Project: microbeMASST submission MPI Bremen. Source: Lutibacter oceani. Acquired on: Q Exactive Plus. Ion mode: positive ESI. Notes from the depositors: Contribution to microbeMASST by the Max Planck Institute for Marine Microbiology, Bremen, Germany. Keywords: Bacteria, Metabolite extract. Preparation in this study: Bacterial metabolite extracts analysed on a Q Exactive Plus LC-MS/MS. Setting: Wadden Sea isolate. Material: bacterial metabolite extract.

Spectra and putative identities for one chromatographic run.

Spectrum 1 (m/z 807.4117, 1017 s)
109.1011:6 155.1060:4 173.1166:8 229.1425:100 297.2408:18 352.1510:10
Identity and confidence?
Not annotated.

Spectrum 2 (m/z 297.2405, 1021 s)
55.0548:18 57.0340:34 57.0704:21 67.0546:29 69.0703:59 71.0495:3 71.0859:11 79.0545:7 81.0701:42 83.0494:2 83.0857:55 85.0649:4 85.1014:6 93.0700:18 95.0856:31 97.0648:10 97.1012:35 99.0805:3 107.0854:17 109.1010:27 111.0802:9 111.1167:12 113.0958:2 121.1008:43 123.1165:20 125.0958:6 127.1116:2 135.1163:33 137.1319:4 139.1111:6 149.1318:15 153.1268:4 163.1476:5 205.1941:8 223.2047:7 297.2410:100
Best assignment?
Composition C18H33O3+; not identified further.
Peak formulas, by exact mass: 297.2410: C18H33O3+ precursor; 223.2047: C15H27O+ (C3H6O2 lost); 205.1941: C15H25+ (C3H8O3 lost); 163.1476: C12H19+; 153.1268: C10H17O+; 149.1318: C11H17+; 139.1111: C9H15O+; 137.1319: C10H17+; 135.1163: C10H15+; 125.0958: C8H13O+; 123.1165: C9H15+; 121.1008: C9H13+; 111.1167: C8H15+; 111.0802: C7H11O+; 109.1010: C8H13+; 107.0854: C8H11+; 99.0805: C6H11O+; 97.1012: C7H13+; 97.0648: C6H9O+; 95.0856: C7H11+; 93.0700: C7H9+; 85.1014: C6H13+; 85.0649: C5H9O+; 83.0857: C6H11+; 81.0701: C6H9+; 79.0545: C6H7+; 71.0859: C5H11+; 71.0495: C4H7O+; 69.0703: C5H9+; 67.0546: C5H7+; 57.0704: C4H9+; 57.0340: C3H5O+; 55.0548: C4H7+

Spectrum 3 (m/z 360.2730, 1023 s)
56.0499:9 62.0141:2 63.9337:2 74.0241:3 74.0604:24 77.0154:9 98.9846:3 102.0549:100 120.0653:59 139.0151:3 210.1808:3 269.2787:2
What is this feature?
Likely formula C19H37NO5 ([M+H]+, ion C19H38NO5+). Likely class: Carboxylic acids and derivatives.
Candidates for C19H37NO5 [M+H]+, with the chance of each: CC(O)C(NC(=O)CCCCCCCCCCCCCCO)C(=O)O (in silico) 14%; CCCCCCC(O)CCCCCCCC(=O)NC(C(=O)O)C(C)O (in silico) 5%; none of these 81%
Peak formulas, by exact mass: 120.0653: C4H10NO3+; 102.0549: C4H8NO2+; 74.0604: C3H8NO+; 56.0499: C3H6N+

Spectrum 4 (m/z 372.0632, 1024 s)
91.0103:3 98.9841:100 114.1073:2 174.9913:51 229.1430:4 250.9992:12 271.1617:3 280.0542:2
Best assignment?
No annotation.

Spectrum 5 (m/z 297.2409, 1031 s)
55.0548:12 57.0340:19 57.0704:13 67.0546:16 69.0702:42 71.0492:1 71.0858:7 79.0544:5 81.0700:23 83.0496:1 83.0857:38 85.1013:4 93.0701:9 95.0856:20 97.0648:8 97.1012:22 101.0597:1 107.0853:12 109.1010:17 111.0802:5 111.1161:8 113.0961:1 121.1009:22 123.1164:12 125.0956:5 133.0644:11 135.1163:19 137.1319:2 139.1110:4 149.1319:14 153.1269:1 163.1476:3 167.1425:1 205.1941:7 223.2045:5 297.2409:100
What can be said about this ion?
Composition C18H33O3+; not identified further.
Peak formulas, by exact mass: 297.2409: C18H33O3+ precursor; 223.2045: C15H27O+ (C3H6O2 lost); 205.1941: C15H25+ (C3H8O3 lost); 163.1476: C12H19+; 149.1319: C11H17+; 139.1110: C9H15O+; 137.1319: C10H17+; 135.1163: C10H15+; 133.0644: C9H9O+; 125.0956: C8H13O+; 123.1164: C9H15+; 121.1009: C9H13+; 111.1161: C8H15+; 111.0802: C7H11O+; 109.1010: C8H13+; 107.0853: C8H11+; 97.1012: C7H13+; 97.0648: C6H9O+; 95.0856: C7H11+; 93.0701: C7H9+; 85.1013: C6H13+; 83.0857: C6H11+; 81.0700: C6H9+; 79.0544: C6H7+; 71.0858: C5H11+; 69.0702: C5H9+; 67.0546: C5H7+; 57.0704: C4H9+; 57.0340: C3H5O+; 55.0548: C4H7+

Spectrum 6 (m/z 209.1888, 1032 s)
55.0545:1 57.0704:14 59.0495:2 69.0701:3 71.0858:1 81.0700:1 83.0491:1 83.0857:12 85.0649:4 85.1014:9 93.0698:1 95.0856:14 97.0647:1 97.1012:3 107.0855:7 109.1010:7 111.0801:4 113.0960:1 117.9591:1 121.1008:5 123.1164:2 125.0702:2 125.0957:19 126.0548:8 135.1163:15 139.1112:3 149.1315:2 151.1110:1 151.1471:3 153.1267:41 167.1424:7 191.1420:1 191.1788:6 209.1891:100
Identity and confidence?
Composition C14H25O+; not identified further.
Candidates for C14H26O2 [M+H-H2O]+, with the chance of each: 2,4,7,9-Tetramethyl-5-decyne-4,7-diol, CC(C)CC(C)(O)C#CC(C)(O)CC(C)C 30%; none of these 70%
Peak formulas, by exact mass: 209.1891: C14H25O+ precursor; 191.1788: C14H23+ (H2O lost); 167.1424: C11H19O+ (C3H6 lost); 153.1267: C10H17O+ (C4H8 lost); 151.1471: C11H19+ (C3H6O lost); 149.1315: C11H17+ (C3H8O lost); 139.1112: C9H15O+ (C5H10 lost); 135.1163: C10H15+ (C4H10O lost); 125.0957: C8H13O+ (C6H12 lost); 123.1164: C9H15+ (C5H10O lost); 121.1008: C9H13+ (C5H12O lost); 111.0801: C7H11O+ (C7H14 lost); 109.1010: C8H13+; 107.0855: C8H11+; 97.1012: C7H13+; 95.0856: C7H11+; 85.1014: C6H13+; 85.0649: C5H9O+; 83.0857: C6H11+; 69.0701: C5H9+; 59.0495: C3H7O+; 57.0704: C4H9+

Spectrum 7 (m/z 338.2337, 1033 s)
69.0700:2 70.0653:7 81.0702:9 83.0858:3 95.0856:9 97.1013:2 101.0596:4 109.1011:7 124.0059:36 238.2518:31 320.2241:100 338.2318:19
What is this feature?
Likely formula C16H35NO4S ([M+H]+, ion C16H36NO4S+).
Candidates for C16H35NO4S [M+H]+, with the chance of each: CCCCCCCCCCCCCC(O)C(N)CS(=O)(=O)O (in silico) 14%; CCCCCCCCCCCCC(O)CC(N)CS(=O)(=O)O (in silico) 4%; none of these 82%
Peak formulas, by exact mass: 338.2318: C16H36NO4S+ precursor; 320.2241: C16H34NO3S+ (H2O lost); 238.2518: C16H32N+ (H4O4S lost); 124.0059: C2H6NO3S+; 109.1011: C8H13+; 101.0596: C5H9O2+; 95.0856: C7H11+; 81.0702: C6H9+; 70.0653: C4H8N+

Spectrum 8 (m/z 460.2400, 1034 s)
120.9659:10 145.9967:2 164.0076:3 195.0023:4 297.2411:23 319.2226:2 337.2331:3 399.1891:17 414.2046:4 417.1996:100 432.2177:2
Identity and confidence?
Composition C20H40NNaO7P+; not identified further. Likely class: Glycerophospholipids.
Peak formulas, by exact mass: 417.1996: C18H35NaO7P+ (C2H5N lost); 399.1891: C18H33NaO6P+ (C2H7NO lost); 297.2411: C18H33O3+; 195.0023: C3H9NaO6P+

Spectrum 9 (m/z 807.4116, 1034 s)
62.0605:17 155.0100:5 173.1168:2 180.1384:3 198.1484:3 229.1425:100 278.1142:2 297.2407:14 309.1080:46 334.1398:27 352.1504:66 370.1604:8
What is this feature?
No annotation.

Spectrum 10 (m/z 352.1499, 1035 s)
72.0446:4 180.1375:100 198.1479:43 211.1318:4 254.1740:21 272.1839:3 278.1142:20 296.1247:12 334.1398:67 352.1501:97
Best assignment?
Composition C14H27NO7P+; not identified further. Another ion of the same compound would help confirm this.
Peak formulas, by exact mass: 352.1501: C14H27NO7P+ precursor; 334.1398: C14H25NO6P+ (H2O lost); 296.1247: C11H23NO6P+ (C3H4O lost); 278.1142: C11H21NO5P+ (C3H6O2 lost); 254.1740: C14H24NO3+ (H3PO4 lost); 198.1479: C11H20NO2+; 180.1375: C11H18NO+; 72.0446: C3H6NO+

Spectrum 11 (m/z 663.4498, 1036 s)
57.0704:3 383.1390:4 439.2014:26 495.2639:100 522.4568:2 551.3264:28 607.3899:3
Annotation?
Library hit: Tris(2,4-di-tert-butylphenyl)phosphate; C42H63O4P; [M+H]+; c1cc(OP(=O)(Oc2ccc(C(C)(C)C)cc2C(C)(C)C)Oc2ccc(C(C)(C)C)cc2C(C)(C)C)c(C(C)(C)C)cc1C(C)(C)C.
Peak formulas, by exact mass: 607.3899: C38H56O4P+ (C4H8 lost); 551.3264: C34H48O4P+; 495.2639: C30H40O4P+; 439.2014: C26H32O4P+; 383.1390: C22H24O4P+

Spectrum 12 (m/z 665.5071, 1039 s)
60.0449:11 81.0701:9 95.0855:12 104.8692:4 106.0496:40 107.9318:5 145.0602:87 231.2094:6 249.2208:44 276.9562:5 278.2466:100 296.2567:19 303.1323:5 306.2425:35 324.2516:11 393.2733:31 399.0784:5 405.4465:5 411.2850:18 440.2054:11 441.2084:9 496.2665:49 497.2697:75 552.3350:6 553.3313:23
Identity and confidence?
Likely formula C38H68N2O7 ([M+H]+, ion C38H69N2O7+).
Candidates for C38H68N2O7 [M+H]+, with the chance of each: CCCCCCC=CCCCCCCCC(=O)OC(C=CCCCCCCC)CCCCCCC(=O)NCC(=O)NC(CO)C(=O)O 43%; none of these 57%
Peak formulas, by exact mass: 411.2850: C22H39N2O5+; 405.4465: C29H57+; 393.2733: C22H37N2O4+; 324.2516: C19H34NO3+; 306.2425: C19H32NO2+; 303.1323: C16H19N2O4+; 296.2567: C18H34NO2+; 278.2466: C18H32NO+; 249.2208: C17H29O+; 231.2094: C17H27+; 145.0602: C5H9N2O3+; 106.0496: C3H8NO3+; 95.0855: C7H11+; 81.0701: C6H9+; 60.0449: C2H6NO+

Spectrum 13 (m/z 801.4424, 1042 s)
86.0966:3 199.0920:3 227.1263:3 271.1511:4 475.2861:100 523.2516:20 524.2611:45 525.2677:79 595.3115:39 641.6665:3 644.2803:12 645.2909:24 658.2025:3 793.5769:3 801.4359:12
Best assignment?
Not annotated.

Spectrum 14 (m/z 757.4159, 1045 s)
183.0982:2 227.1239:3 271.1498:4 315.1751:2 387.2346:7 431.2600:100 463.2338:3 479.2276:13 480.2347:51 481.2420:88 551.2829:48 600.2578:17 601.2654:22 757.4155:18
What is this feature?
No annotation.

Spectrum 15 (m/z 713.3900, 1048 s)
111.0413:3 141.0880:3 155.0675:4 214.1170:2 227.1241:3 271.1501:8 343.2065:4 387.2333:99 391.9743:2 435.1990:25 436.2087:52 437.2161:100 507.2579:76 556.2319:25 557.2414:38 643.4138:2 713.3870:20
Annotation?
No confident match or formula.

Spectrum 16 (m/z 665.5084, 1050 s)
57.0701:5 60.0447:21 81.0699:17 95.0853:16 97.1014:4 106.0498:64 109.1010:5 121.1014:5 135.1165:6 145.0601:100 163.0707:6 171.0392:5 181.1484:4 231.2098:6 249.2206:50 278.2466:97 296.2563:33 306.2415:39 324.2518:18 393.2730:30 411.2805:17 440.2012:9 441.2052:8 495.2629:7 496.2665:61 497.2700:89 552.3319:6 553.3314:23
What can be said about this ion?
Likely formula C38H68N2O7 ([M+H]+, ion C38H69N2O7+). Likely class: Carboxylic acids and derivatives.
Candidates for C38H68N2O7 [M+H]+, with the chance of each: CCCCCCC=CCCCCCCCC(=O)OC(C=CCCCCCCC)CCCCCCC(=O)NCC(=O)NC(CO)C(=O)O 43%; none of these 57%
Peak formulas, by exact mass: 393.2730: C22H37N2O4+; 324.2518: C19H34NO3+; 306.2415: C19H32NO2+; 278.2466: C18H32NO+; 249.2206: C17H29O+; 231.2098: C17H27+; 171.0392: C6H7N2O4+; 163.0707: C5H11N2O4+; 145.0601: C5H9N2O3+; 135.1165: C10H15+; 121.1014: C9H13+; 109.1010: C8H13+; 106.0498: C3H8NO3+; 97.1014: C7H13+; 95.0853: C7H11+; 81.0699: C6H9+; 60.0447: C2H6NO+; 57.0701: C4H9+

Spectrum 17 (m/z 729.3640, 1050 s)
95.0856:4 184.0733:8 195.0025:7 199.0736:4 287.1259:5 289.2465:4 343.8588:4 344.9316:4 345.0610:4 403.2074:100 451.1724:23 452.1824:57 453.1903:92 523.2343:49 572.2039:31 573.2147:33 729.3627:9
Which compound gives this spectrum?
Unassigned.

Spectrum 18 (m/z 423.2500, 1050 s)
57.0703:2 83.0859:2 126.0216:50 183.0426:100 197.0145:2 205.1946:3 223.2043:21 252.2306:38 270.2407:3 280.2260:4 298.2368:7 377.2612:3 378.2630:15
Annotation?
Unassigned.
